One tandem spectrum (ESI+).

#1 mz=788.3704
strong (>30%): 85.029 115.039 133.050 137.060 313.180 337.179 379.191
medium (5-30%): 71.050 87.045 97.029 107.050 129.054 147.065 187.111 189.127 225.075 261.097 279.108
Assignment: Likely formula C37H54O17 ([M+NH4]+, ion C37H58NO17+). RT 302 s.
Peak assignments: 71.050 C4H7O+; 85.029 C4H5O2+; 87.045 C4H7O2+; 97.029 C5H5O2+; 107.050 C7H7O+; 115.039 C5H7O3+; 129.054 C6H9O3+; 133.050 C5H9O4+; 137.060 C8H9O2+; 147.065 C6H11O4+; 187.111 C13H15O+; 189.127 C13H17O+; 225.075 C11H13O5+; 261.097 C11H17O7+; 279.108 C11H19O8+; 313.180 C20H25O3+; 337.179 C22H25O3+; 379.191 C24H27O4+

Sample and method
Organism: Morella pensylvanica
Acquired on: Orbitrap Fusion
Study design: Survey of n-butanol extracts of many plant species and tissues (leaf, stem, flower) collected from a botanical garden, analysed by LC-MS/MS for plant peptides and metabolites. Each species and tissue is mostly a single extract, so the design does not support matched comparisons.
Material: stem
Setting: botanical garden, adult live plants
Dataset: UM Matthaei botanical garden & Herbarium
